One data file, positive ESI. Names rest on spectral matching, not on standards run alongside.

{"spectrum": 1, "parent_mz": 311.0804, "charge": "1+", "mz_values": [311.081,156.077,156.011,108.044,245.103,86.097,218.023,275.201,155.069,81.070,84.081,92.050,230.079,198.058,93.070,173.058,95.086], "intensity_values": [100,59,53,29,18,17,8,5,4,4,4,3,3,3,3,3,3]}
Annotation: Neutral formula C12H14N4O4S ([M+H]+); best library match Sulfadimethoxine, SMILES COc1cc(NS(=O)(=O)c2ccc(N)cc2)nc(OC)n1. RT 178 s.
Peak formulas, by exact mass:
  92.050 = C6H6N+
  108.044 = C6H6NO+
  156.011 = C6H6NO2S+
  156.077 = C6H10N3O2+
  218.023 = C6H8N3O4S+
  245.103 = C12H13N4O2+
  311.081 = C12H15N4O4S+ (precursor)

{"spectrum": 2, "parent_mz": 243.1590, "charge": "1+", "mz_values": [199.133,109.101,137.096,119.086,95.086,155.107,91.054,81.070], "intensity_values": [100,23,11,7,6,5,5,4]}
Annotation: Ion formula C13H23O4+; adduct and structure open. RT 180 s.
Peak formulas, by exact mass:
  81.070 = C6H9+
  91.054 = C7H7+
  95.086 = C7H11+
  109.101 = C8H13+
  119.086 = C9H11+
  137.096 = C9H13O+
  155.107 = C9H15O2+
  199.133 = C11H19O3+
Ranked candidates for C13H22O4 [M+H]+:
  ethenyl 8-(1,3-dioxolan-2-yl)octanoate, C=COC(=O)CCCCCCCC1OCCO1, p=0.26
  C=COCCOC(=O)CCCCCCCC=O (in silico), p=0.07
  O=C1CCCCCCC=COCCOCCO1 (in silico), p=0.04
  none of these, p=0.63

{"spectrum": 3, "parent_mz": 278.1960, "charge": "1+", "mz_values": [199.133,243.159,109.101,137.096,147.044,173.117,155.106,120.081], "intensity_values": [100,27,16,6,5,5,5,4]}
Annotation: Ion C13H28NO5+, likely [M+NH4]+ of C13H24O5; structure open. RT 181 s.
Peak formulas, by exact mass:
  109.101 = C8H13+
  137.096 = C9H13O+
  173.117 = C9H17O3+
  199.133 = C11H19O3+
  243.159 = C13H23O4+
Ranked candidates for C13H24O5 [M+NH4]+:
  O=CCCCCCCCC(=O)OCCOCCO (in silico), p=0.13
  none of these, p=0.87

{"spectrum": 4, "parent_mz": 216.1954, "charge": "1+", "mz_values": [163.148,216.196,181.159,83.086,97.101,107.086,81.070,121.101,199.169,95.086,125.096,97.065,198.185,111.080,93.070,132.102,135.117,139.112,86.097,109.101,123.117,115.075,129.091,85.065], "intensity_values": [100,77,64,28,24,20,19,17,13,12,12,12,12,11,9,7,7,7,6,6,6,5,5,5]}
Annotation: Ion formula C12H26NO2+; adduct and structure open. RT 182 s.
Peak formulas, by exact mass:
  81.070 = C6H9+
  83.086 = C6H11+
  85.065 = C5H9O+
  86.097 = C5H12N+
  93.070 = C7H9+
  95.086 = C7H11+
  97.065 = C6H9O+
  97.101 = C7H13+
  107.086 = C8H11+
  109.101 = C8H13+
  111.080 = C7H11O+
  115.075 = C6H11O2+
  121.101 = C9H13+
  123.117 = C9H15+
  129.091 = C7H13O2+
  132.102 = C6H14NO2+
  135.117 = C10H15+
  139.112 = C9H15O+
  163.148 = C12H19+
  181.159 = C12H21O+
  198.185 = C12H24NO+
  199.169 = C12H23O2+
  216.196 = C12H26NO2+ (precursor)

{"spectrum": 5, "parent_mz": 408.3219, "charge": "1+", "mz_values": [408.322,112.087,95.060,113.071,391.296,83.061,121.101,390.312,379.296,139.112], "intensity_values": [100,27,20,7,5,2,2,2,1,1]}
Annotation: Ion C23H42N3O3+, likely [M+H]+ of C23H41N3O3; structure open. RT 185 s.
Peak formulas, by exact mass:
  83.061 = C4H7N2+
  95.060 = C5H7N2+
  112.087 = C5H10N3+
  113.071 = C5H9N2O+
  121.101 = C9H13+
  139.112 = C9H15O+
  379.296 = C22H39N2O3+
  390.312 = C23H40N3O2+
  391.296 = C23H39N2O3+
  408.322 = C23H42N3O3+ (precursor)
Ranked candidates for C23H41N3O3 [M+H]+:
  O=C(O)CCCCCCCCCCCCCCCCC(=O)NCCc1cnc[nH]1 (in silico), p=0.11
  CCCCCCCCCCCCCCCCC(=O)NC(Cc1ncc[nH]1)C(=O)O, p=0.09
  2-(heptadecanoylamino)-3-(1H-imidazol-5-yl)propanoic acid, CCCCCCCCCCCCCCCCC(=O)NC(Cc1cnc[nH]1)C(=O)O (in silico), p=0.03
  none of these, p=0.77

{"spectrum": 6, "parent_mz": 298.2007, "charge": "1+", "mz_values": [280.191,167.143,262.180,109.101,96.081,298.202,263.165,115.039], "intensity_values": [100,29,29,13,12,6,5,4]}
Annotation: Ion formula C16H28NO4+; adduct and structure open. RT 190 s.
Peak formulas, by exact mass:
  96.081 = C6H10N+
  109.101 = C8H13+
  115.039 = C5H7O3+
  167.143 = C11H19O+
  262.180 = C16H24NO2+
  263.165 = C16H23O3+
  280.191 = C16H26NO3+
  298.202 = C16H28NO4+ (precursor)

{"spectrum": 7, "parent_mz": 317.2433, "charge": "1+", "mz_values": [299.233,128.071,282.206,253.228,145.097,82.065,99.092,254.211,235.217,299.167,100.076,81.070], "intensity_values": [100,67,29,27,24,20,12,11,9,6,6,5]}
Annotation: Ion C16H33N2O4+, likely [M+H]+ of C16H32N2O4; structure open. RT 193 s.
Peak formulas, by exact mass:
  81.070 = C6H9+
  82.065 = C5H8N+
  99.092 = C5H11N2+
  100.076 = C5H10NO+
  128.071 = C6H10NO2+
  145.097 = C6H13N2O2+
  235.217 = C15H27N2+
  253.228 = C15H29N2O+
  254.211 = C15H28NO2+
  282.206 = C16H28NO3+
  299.233 = C16H31N2O3+
Ranked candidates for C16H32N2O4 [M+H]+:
  CCCCCCCCCC(=O)NC(CCC(O)CN)C(=O)O (in silico), p=0.13
  CCCCCCCCCC(=O)NCC(O)CCC(N)C(=O)O (in silico), p=0.09
  none of these, p=0.78

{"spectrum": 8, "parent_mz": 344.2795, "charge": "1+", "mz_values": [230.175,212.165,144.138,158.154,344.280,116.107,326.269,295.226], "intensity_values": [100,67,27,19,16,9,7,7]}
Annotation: Ion formula C19H38NO4+; adduct and structure open. RT 198 s.
Peak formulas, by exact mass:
  116.107 = C6H14NO+
  144.138 = C8H18NO+
  158.154 = C9H20NO+
  212.165 = C12H22NO2+
  230.175 = C12H24NO3+
  295.226 = C18H31O3+
  326.269 = C19H36NO3+
  344.280 = C19H38NO4+ (precursor)

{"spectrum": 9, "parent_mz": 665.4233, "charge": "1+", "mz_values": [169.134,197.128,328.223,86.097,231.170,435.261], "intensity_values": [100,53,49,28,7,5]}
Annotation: Ion C33H57N6O8+, likely [M+H]+ of C33H56N6O8; structure open. RT 201 s.
Peak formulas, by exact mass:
  86.097 = C5H12N+
  169.134 = C9H17N2O+
  197.128 = C10H17N2O2+
  231.170 = C11H23N2O3+
  328.223 = C16H30N3O4+
  435.261 = C22H35N4O5+

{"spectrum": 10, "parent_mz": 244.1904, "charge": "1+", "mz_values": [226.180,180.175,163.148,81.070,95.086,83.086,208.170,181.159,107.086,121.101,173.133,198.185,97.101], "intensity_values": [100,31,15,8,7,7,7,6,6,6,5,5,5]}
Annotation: Ion C13H26NO3+, likely [M+H]+ of C13H25NO3; structure open. RT 204 s.
Peak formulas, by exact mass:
  81.070 = C6H9+
  83.086 = C6H11+
  95.086 = C7H11+
  97.101 = C7H13+
  107.086 = C8H11+
  121.101 = C9H13+
  163.148 = C12H19+
  173.133 = C13H17+
  180.175 = C12H22N+
  181.159 = C12H21O+
  198.185 = C12H24NO+
  208.170 = C13H22NO+
  226.180 = C13H24NO2+
Ranked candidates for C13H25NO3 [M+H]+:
  13-amino-13-oxotridecanoic acid, NC(=O)CCCCCCCCCCCC(=O)O (in silico), p=0.21
  none of these, p=0.79

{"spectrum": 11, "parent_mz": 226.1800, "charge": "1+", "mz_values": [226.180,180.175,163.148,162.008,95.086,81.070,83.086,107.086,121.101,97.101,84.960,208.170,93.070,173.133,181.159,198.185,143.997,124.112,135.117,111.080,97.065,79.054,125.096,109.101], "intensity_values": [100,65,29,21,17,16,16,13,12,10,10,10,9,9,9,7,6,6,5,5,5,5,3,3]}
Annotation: Ion formula C13H24NO2+; adduct and structure open. RT 205 s.
Peak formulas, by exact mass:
  79.054 = C6H7+
  81.070 = C6H9+
  83.086 = C6H11+
  93.070 = C7H9+
  95.086 = C7H11+
  97.065 = C6H9O+
  97.101 = C7H13+
  107.086 = C8H11+
  109.101 = C8H13+
  111.080 = C7H11O+
  121.101 = C9H13+
  124.112 = C8H14N+
  125.096 = C8H13O+
  135.117 = C10H15+
  163.148 = C12H19+
  173.133 = C13H17+
  180.175 = C12H22N+
  181.159 = C12H21O+
  198.185 = C12H24NO+
  208.170 = C13H22NO+
  226.180 = C13H24NO2+ (precursor)

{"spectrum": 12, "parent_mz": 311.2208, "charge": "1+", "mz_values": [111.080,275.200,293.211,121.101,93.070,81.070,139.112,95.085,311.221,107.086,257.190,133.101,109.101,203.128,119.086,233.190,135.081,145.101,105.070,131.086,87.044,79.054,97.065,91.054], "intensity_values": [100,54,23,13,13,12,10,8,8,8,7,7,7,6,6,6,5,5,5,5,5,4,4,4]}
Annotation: Ion formula C18H31O4+; adduct and structure open. Class: Fatty Acyls. RT 208 s.
Peak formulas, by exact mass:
  79.054 = C6H7+
  81.070 = C6H9+
  87.044 = C4H7O2+
  91.054 = C7H7+
  93.070 = C7H9+
  95.085 = C7H11+
  97.065 = C6H9O+
  105.070 = C8H9+
  107.086 = C8H11+
  109.101 = C8H13+
  111.080 = C7H11O+
  119.086 = C9H11+
  121.101 = C9H13+
  131.086 = C10H11+
  133.101 = C10H13+
  135.081 = C9H11O+
  139.112 = C9H15O+
  145.101 = C11H13+
  203.128 = C10H19O4+
  233.190 = C16H25O+
  257.190 = C18H25O+
  275.200 = C18H27O2+
  293.211 = C18H29O3+
  311.221 = C18H31O4+ (precursor)

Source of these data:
Source: Homo sapiens
Acquired on: Q Exactive
Clinical group: no disease reported
Extract: methanol-water (1:1)
Material: tooth powder
Method: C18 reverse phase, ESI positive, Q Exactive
Title: phase2 1000 teeth
